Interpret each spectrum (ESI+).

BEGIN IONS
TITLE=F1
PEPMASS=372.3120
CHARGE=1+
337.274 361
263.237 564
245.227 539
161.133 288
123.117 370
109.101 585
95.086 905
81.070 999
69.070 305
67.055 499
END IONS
[M+NH4]+ of C21H38O4. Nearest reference: MG 18:2; the fit is partial. Double-bond position and branching are not determined. It comes off at 6.0 min.
Assigned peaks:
  m/z 81.070 C6H9+
  m/z 95.086 C7H11+
  m/z 109.101 C8H13+
  m/z 123.117 C9H15+
  m/z 161.133 C12H17+
  m/z 245.227 C18H29+
  m/z 263.237 C18H31O+
  m/z 337.274 C21H37O3+ (loss of H2O + NH3)

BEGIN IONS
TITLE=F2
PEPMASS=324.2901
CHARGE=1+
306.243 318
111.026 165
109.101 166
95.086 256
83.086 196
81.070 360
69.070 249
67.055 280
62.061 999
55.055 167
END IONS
[M+H]+ of NAE 18:2, C20H37NO2 (rule-based lipid annotation). Double-bond position and branching are not determined. It comes off at 6.0 min.
Assigned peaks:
  m/z 55.055 C4H7+
  m/z 62.061 C2H8NO+
  m/z 67.055 C5H7+
  m/z 69.070 C5H9+
  m/z 81.070 C6H9+
  m/z 83.086 C6H11+
  m/z 95.086 C7H11+
  m/z 109.101 C8H13+

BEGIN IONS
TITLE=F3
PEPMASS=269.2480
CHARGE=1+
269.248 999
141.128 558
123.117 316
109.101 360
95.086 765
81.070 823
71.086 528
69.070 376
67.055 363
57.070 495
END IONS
The ion is C17H33O2+. It comes off at 6.0 min.
Assigned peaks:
  m/z 57.070 C4H9+
  m/z 67.055 C5H7+
  m/z 69.070 C5H9+
  m/z 71.086 C5H11+
  m/z 81.070 C6H9+
  m/z 95.086 C7H11+
  m/z 109.101 C8H13+
  m/z 123.117 C9H15+
  m/z 141.128 C9H17O+
  m/z 269.248 C17H33O2+ (precursor)

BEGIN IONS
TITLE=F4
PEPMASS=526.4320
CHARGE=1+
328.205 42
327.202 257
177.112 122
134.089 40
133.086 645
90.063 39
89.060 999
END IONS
Likely formula C27H56O8 ([M+NH4]+, ion C27H60NO8+). It comes off at 6.1 min.
Possible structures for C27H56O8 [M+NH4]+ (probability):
  CCCCCCCCCCCCCOCCOCCOCCOCCOCCOCCOCCO (0.19)
  CCCCCCCCCCCC(C)OCCOCCOCCOCCOCCOCCOCCO (in silico) (0.10)
  something else (0.71)
Assigned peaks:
  m/z 327.202 C14H31O8+

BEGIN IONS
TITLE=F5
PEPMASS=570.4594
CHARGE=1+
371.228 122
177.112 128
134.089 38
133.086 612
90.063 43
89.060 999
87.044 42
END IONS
Likely formula C29H60O9 ([M+NH4]+, ion C29H64NO9+). Likely class: Organooxygen compounds. It comes off at 6.0 min.
Possible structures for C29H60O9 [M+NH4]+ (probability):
  CCCCCCCCCCCC(C)OCCOCCOCCOCCOCCOCCOCCOCCO (0.26)
  CCCCCCCCCCCCCOCCOCCOCCOCCOCCOCCOCCOCCO (0.14)
  CCCCCCCCCCC(CC)OCCOCCOCCOCCOCCOCCOCCOCCO (in silico) (0.04)
  CCCCCCC(CCCCCC)OCCOCCOCCOCCOCCOCCOCCOCCO (in silico) (0.03)
  something else (0.53)
Assigned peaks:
  m/z 87.044 C4H7O2+
  m/z 89.060 C4H9O2+
  m/z 177.112 C8H17O4+
  m/z 371.228 C16H35O9+

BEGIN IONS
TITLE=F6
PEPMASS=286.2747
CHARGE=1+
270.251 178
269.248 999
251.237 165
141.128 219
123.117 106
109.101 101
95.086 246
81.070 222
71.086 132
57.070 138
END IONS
The ion is C17H36NO2+. It comes off at 6.0 min.
Assigned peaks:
  m/z 57.070 C4H9+
  m/z 71.086 C5H11+
  m/z 81.070 C6H9+
  m/z 95.086 C7H11+
  m/z 109.101 C8H13+
  m/z 123.117 C9H15+
  m/z 141.128 C9H17O+
  m/z 251.237 C17H31O+ (loss of H2O + NH3)
  m/z 269.248 C17H33O2+ (loss of NH3)

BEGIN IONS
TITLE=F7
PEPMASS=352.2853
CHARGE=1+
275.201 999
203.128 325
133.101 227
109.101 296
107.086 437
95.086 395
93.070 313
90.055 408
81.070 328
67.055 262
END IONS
The ion is C21H38NO3+. It comes off at 6.0 min.
Assigned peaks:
  m/z 67.055 C5H7+
  m/z 81.070 C6H9+
  m/z 90.055 C3H8NO2+
  m/z 93.070 C7H9+
  m/z 95.086 C7H11+
  m/z 107.086 C8H11+
  m/z 109.101 C8H13+
  m/z 275.201 C18H27O2+ (loss of C3H11NO)

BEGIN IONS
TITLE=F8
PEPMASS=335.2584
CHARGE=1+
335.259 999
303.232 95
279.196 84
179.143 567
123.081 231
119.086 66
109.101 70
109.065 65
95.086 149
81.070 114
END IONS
The ion is C21H35O3+. It comes off at 6.1 min.
Assigned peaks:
  m/z 81.070 C6H9+
  m/z 95.086 C7H11+
  m/z 109.065 C7H9O+
  m/z 109.101 C8H13+
  m/z 119.086 C9H11+
  m/z 123.081 C8H11O+
  m/z 179.143 C12H19O+
  m/z 279.196 C17H27O3+ (loss of C4H8)
  m/z 303.232 C20H31O2+ (loss of CH4O)
  m/z 335.259 C21H35O3+ (precursor)

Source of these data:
Species: Mus musculus
Acquired on: Q Exactive
Method: C18 positive mode DDA Q Exactive
Material: feces
Project: Maternal Infant Mouse Antibiotics
MassIVE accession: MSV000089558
